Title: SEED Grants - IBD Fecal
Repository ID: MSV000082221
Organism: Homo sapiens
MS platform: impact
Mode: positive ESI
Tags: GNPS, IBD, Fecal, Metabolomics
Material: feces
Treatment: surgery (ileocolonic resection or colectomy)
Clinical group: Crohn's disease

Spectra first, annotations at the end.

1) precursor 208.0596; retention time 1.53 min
(163.0571 0.09) | (162.0540 1.00) C9H8NO2+ loss of CH2O2 | (148.0402 0.06) | (144.0435 0.47) C9H6NO+ loss of CH2O2 + H2O | (134.0593 0.25) C8H8NO+ loss of C2H2O3 |
(116.0491 0.24) C8H6N+ loss of C2H4O4 | (92.0475 0.05) C6H6N+
2) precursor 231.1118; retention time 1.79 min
(170.0959 0.04) C12H12N+ loss of CH3NO2 | (169.0868 0.05) | (168.0808 0.38) C12H10N+ loss of CH5NO2 | (167.0732 0.06) | (159.0997 0.09) |
(158.0950 1.00) C11H12N+ loss of C2H3NO2 | (157.0858 0.13) | (156.0822 0.24) | (154.0641 0.16) C11H8N+ loss of C2H7NO2 | (146.0578 0.15) C9H8NO+ loss of C4H7NO |
(144.0780 0.15) | (143.0715 0.42) | (130.0653 0.24) C9H8N+ indolylmethyl (quinolinium) | (117.0585 0.04)
3) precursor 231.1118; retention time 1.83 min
(214.0885 0.03) | (188.0695 0.06) C11H10NO2+ loss of C2H5N | (172.0745 0.04) | (169.0863 0.05) | (168.0804 0.34) C12H10N+ loss of CH5NO2 |
(167.0724 0.06) | (159.0983 0.13) | (158.0957 1.00) C11H12N+ loss of C2H3NO2 | (157.0866 0.10) | (156.0791 0.10) C11H10N+ loss of C2H5NO2 |
(154.0642 0.11) C11H8N+ loss of C2H7NO2 | (146.0590 0.07) C9H8NO+ loss of C4H7NO | (144.0783 0.11) | (143.0723 0.47) | (141.0703 0.02) |
(131.0671 0.02) | (130.0639 0.19) C9H8N+ indolylmethyl (quinolinium) | (118.0649 0.08) C8H8N+ | (117.0639 0.03) C4H9N2O2+ | (115.0533 0.02)
4) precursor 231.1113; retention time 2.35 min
(169.0840 0.10) | (168.0808 0.22) C12H10N+ loss of CH5NO2 | (159.1010 0.07) | (158.0950 1.00) C11H12N+ loss of C2H3NO2 | (157.0881 0.13) |
(156.0799 0.17) C11H10N+ loss of C2H5NO2 | (155.0734 0.05) | (154.0647 0.14) C11H8N+ loss of C2H7NO2 | (146.0607 0.13) | (145.0729 0.04) |
(144.0782 0.10) | (143.0729 0.41) | (130.0642 0.17) C9H8N+ indolylmethyl (quinolinium)
5) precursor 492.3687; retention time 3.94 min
(476.3635 0.08) | (475.3601 0.38) | (474.3569 1.00) C29H48NO4+ loss of H2O | (299.2345 0.03) | (281.2229 0.03) |
(206.0782 0.02) | (180.0990 0.02) | (156.1014 0.03) | (140.1061 0.02) | (128.0695 0.18) C6H10NO2+ |
(120.0804 0.02)
6) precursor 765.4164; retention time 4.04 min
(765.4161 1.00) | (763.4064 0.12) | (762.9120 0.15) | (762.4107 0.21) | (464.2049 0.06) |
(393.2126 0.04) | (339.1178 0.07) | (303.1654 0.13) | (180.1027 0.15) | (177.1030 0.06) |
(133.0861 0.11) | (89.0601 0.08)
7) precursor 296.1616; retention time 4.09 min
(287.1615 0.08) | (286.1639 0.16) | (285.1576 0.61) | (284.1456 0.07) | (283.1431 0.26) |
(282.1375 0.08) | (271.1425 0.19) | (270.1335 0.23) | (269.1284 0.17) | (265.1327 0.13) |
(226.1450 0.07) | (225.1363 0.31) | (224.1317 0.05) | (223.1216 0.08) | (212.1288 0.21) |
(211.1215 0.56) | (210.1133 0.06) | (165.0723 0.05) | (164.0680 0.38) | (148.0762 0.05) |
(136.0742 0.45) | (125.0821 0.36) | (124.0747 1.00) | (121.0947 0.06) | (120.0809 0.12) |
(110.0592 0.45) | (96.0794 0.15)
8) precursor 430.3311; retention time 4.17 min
(430.3307 1.00) C27H44NO3+ precursor | (412.3203 0.02) C27H42NO2+ loss of H2O | (273.2236 0.03) | (161.1297 0.03) | (128.0702 0.11) C6H10NO2+
9) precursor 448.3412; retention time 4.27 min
(432.3386 0.06) | (431.3333 0.23) | (430.3308 1.00) C27H44NO3+ loss of H2O | (429.3223 0.06) | (428.3173 0.22) |
(343.1699 0.03) | (273.2148 0.03) | (255.2112 0.03) | (161.1354 0.03) | (128.0686 0.14) C6H10NO2+ |
(100.0776 0.04)
10) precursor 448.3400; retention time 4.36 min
(432.3435 0.07) | (431.3350 0.32) | (430.3300 1.00) C27H44NO3+ loss of H2O | (429.3170 0.08) | (428.3160 0.23) |
(343.1703 0.06) | (274.2234 0.04) | (273.2213 0.10) C19H29O+ | (255.2076 0.05) C19H27+ | (161.1320 0.07) C12H17+ |
(156.0740 0.04) | (128.0714 0.16) | (110.0695 0.04) | (100.0764 0.04)
11) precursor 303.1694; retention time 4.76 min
(303.1693 0.26) C17H23N2O3+ precursor | (285.1606 0.05) | (275.1703 0.05) | (273.1192 0.04) | (257.1613 0.06) C16H21N2O+ loss of CH2O2 |
(244.1512 0.13) | (243.1476 1.00) C15H19N2O+ loss of C2H4O2 | (231.1470 0.04) | (230.1405 0.16) | (229.1316 0.16) C14H17N2O+ loss of C3H6O2 |
(228.1235 0.21) | (226.1222 0.12) C15H16NO+ loss of C2H7NO2 | (215.1511 0.08) C14H19N2+ loss of C3H4O3 | (215.1154 0.17) C13H15N2O+ loss of C4H8O2 | (214.1124 0.05) |
(213.1002 0.06) C13H13N2O+ loss of C4H10O2 | (202.1346 0.04) | (199.1342 0.04) | (198.1235 0.06) | (180.0984 0.08) |
(174.0922 0.05) | (169.0627 0.07) C12H9O+ | (166.0855 0.13) C9H12NO2+ | (148.0739 0.13) C9H10NO+ | (138.0904 0.04) C8H12NO+ |
(124.0737 0.06) C7H10NO+ | (121.0887 0.04) | (120.0799 0.07) C8H10N+
12) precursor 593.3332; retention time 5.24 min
(591.3189 0.01) | (469.2513 0.04) | (468.2495 0.15) | (345.1753 0.03) | (344.1692 0.14) |
(343.1643 0.28) | (304.1723 0.11) | (303.1699 0.55) | (181.1041 0.10) | (180.1008 1.00) C10H14NO2+ |
(164.0691 0.03) | (134.0998 0.01) | (124.0748 0.06) C7H10NO+
13) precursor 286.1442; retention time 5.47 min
(286.1426 0.20) C17H20NO3+ precursor | (202.0567 0.06) | (201.0536 1.00) C12H9O3+ (piece *C(=O)C=CC=Cc1ccc2c(c1)OCO2) | (173.0569 0.05) | (171.0428 0.25) C11H7O2+ |
(159.0446 0.07) | (155.0596 0.04) | (151.0965 0.03) | (143.0472 0.19) C10H7O+ | (136.0483 0.04) |
(135.0426 0.17) C8H7O2+ | (115.0538 0.15) C9H7+ | (112.0806 0.03)

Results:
1 (208.0596): Ion C10H10NO4+, likely [M+H]+ of C10H9NO4; structure open. Class: Indoles and derivatives. Confidence 1.00.
Ranked candidates for C10H9NO4 [M+H]+: 2-(7-hydroxy-2-oxo-1,3-dihydroindol-3-yl)acetic acid, O=C(O)CC1C(=O)Nc2c(O)cccc21 0.14 | 2-(6-hydroxy-2-oxo-1,3-dihydroindol-3-yl)acetic acid, O=C(O)CC1C(=O)Nc2cc(O)ccc21 0.05 | 2-(5-hydroxy-2-oxo-1,3-dihydroindol-3-yl)acetic acid, O=C(O)CC1C(=O)Nc2ccc(O)cc21 (in silico) 0.03 | none of these 0.78
2 (231.1118): [M+H]+, C13H14N2O2, C1c2c([nH]c3ccccc23)C(C)NC1C(=O)O, Tetrahydroharman-3-carboxylic acid [level 2]
3 (231.1118): Putatively Tetrahydroharman-3-carboxylic acid (C13H14N2O2, [M+H]+): c1ccc2c3c([nH]c2c1)C(C)NC(C(=O)O)C3
4 (231.1113): [M+H]+, C13H14N2O2, c1cccc2c3c([nH]c12)C(C)NC(C(=O)O)C3, Tetrahydroharman-3-carboxylic acid [level 2]
5 (492.3687): Ion C29H50NO5+, likely [M+H]+ of C29H49NO5; structure open. Class: Steroids and steroid derivatives.
6 (765.4164): Unknown.
7 (296.1616): Unknown.
8 (430.3311): The ion is C27H44NO3+.
9 (448.3412): The ion is C27H46NO4+. Class: Steroids and steroid derivatives.
10 (448.3400): The ion is C27H46NO4+. Class: Steroids and steroid derivatives.
11 (303.1694): The ion is C17H23N2O3+. Class: Tetrapyrroles and derivatives. Confidence 1.00.
12 (593.3332): Ion C33H45N4O6+, likely [M+H]+ of C33H44N4O6; structure open. Class: Tetrapyrroles and derivatives. Confidence 0.99.
Ranked candidates for C33H44N4O6 [M+H]+: Urobilinogen, CCC1=C(C)C(Cc2[nH]c(Cc3[nH]c(CC4NC(=O)C(C)=C4CC)c(C)c3CCC(=O)O)c(CCC(=O)O)c2C)NC1=O 0.47 | CCC1=C(C)C(Cc2[nH]c(Cc3[nH]c(CC4NC(=O)C(CC)=C4C)c(C)c3CCC(=O)O)c(CCC(=O)O)c2C)NC1=O 0.14 | none of these 0.39
13 (286.1442): [M+H]+ of Piperine (C17H19NO3); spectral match. O=C(C=CC=Cc1ccc2c(c1)OCO2)N1CCCCC1. Compound class: Alkaloids and derivatives.
